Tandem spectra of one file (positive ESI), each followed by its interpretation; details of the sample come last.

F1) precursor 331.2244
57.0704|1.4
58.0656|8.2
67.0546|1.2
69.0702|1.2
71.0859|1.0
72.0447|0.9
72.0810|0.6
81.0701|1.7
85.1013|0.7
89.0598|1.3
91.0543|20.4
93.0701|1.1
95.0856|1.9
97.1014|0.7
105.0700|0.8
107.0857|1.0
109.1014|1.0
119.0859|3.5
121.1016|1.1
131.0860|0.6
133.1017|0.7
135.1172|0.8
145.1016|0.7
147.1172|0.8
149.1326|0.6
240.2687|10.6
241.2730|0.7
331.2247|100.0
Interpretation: The ion is C19H32NaO3+. Another ion of the same compound would help confirm this. Observed at 334 s.
Annotated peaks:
  331.2247 C19H32NaO3+ (precursor)
  121.1016 C9H13+
  119.0859 C9H11+
  109.1014 C8H13+
  107.0857 C8H11+
  95.0856 C7H11+
  93.0701 C7H9+
  91.0543 C7H7+
  81.0701 C6H9+
  71.0859 C5H11+
  69.0702 C5H9+
  67.0546 C5H7+
  57.0704 C4H9+

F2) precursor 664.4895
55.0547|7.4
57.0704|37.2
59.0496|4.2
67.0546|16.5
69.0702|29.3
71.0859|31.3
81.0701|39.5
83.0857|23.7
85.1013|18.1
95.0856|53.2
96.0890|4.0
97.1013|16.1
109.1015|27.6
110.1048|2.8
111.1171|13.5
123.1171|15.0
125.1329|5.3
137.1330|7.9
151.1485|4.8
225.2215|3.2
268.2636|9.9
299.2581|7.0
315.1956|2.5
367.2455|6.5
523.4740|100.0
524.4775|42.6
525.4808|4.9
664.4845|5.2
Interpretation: PE 30:0, C35H70NO8P, [M+H]+; phosphatidylethanolamine by its class-specific fragments. Observed at 334 s.
Annotated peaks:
  523.4740 C33H63O4+
  299.2581 C18H35O3+
  268.2636 C17H34NO+
  151.1485 C11H19+
  137.1330 C10H17+
  125.1329 C9H17+
  123.1171 C9H15+
  111.1171 C8H15+
  109.1015 C8H13+
  97.1013 C7H13+
  95.0856 C7H11+
  85.1013 C6H13+
  83.0857 C6H11+
  81.0701 C6H9+
  71.0859 C5H11+
  69.0702 C5H9+
  67.0546 C5H7+
  59.0496 C3H7O+
  57.0704 C4H9+
  55.0547 C4H7+

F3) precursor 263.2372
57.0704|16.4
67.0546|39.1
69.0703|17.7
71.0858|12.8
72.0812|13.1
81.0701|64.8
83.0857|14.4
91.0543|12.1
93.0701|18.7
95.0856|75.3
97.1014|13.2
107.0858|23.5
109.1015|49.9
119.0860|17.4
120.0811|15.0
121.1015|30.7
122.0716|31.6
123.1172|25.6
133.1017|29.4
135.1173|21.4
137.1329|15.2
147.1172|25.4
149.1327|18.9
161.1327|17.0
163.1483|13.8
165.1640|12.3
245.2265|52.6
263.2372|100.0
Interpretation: Neutral formula C18H30O ([M+H]+); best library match 2,4,6-Tri-tert-butylphenol, SMILES CC(C)(C)c1cc(C(C)(C)C)c(O)c(C(C)(C)C)c1. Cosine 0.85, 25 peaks. Observed at 335 s.
Annotated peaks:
  263.2372 C18H31O+ (precursor)
  245.2265 C18H29+ loss of H2O
  163.1483 C12H19+
  161.1327 C12H17+
  149.1327 C11H17+
  147.1172 C11H15+
  135.1173 C10H15+
  133.1017 C10H13+
  123.1172 C9H15+
  121.1015 C9H13+
  119.0860 C9H11+
  109.1015 C8H13+
  107.0858 C8H11+
  95.0856 C7H11+
  93.0701 C7H9+
  91.0543 C7H7+
  83.0857 C6H11+
  81.0701 C6H9+
  69.0703 C5H9+
  67.0546 C5H7+
  57.0704 C4H9+

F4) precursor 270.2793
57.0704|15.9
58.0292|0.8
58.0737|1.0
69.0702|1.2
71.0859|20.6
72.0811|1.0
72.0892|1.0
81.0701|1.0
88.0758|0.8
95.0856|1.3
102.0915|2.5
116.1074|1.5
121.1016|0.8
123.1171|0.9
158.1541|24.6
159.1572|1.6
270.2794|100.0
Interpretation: Ion C17H36NO+, likely [M+H]+ of C17H35NO; structure open. Observed at 341 s.
Chance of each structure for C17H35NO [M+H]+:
  N,N-bis(2-ethylhexyl)formamide, CCCCC(CC)CN(C=O)CC(CC)CCCC: 28%
  N,N-dioctylformamide, CCCCCCCCN(C=O)CCCCCCCC: 6%
  N-octylnonanamide, CCCCCCCCNC(=O)CCCCCCCC: 4%
  not listed: 62%
Annotated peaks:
  270.2794 C17H36NO+ (precursor)
  158.1541 C9H20NO+
  116.1074 C6H14NO+
  102.0915 C5H12NO+
  95.0856 C7H11+
  72.0811 C4H10N+
  71.0859 C5H11+
  69.0702 C5H9+
  57.0704 C4H9+

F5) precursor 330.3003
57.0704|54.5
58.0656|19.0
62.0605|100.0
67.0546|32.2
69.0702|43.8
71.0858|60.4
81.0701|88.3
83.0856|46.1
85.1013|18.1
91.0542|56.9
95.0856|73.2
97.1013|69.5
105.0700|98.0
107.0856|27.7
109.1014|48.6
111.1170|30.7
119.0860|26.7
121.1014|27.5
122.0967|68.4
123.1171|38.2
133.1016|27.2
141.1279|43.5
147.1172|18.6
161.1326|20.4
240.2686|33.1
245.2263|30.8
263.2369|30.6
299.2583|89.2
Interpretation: The ion is C19H40NO3+. Observed at 343 s.
Annotated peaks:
  299.2583 C18H35O3+ loss of CH5N
  263.2369 C18H31O+ loss of CH9NO2
  245.2263 C18H29+ loss of CH11NO3
  240.2686 C16H34N+ loss of C3H6O3
  161.1326 C12H17+
  147.1172 C11H15+
  141.1279 C9H17O+
  133.1016 C10H13+
  123.1171 C9H15+
  122.0967 C8H12N+
  121.1014 C9H13+
  119.0860 C9H11+
  111.1170 C8H15+
  109.1014 C8H13+
  107.0856 C8H11+
  105.0700 C8H9+
  97.1013 C7H13+
  95.0856 C7H11+
  91.0542 C7H7+
  85.1013 C6H13+
  83.0856 C6H11+
  81.0701 C6H9+
  71.0858 C5H11+
  69.0702 C5H9+
  67.0546 C5H7+
  62.0605 C2H8NO+
  58.0656 C3H8N+
  57.0704 C4H9+

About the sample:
Organism or sample type: Mus musculus
Instrument: Q-Exactive
Genotype: Apoe knockout
Material: feces
Dataset: ApoEKO IHC mousegut
MassIVE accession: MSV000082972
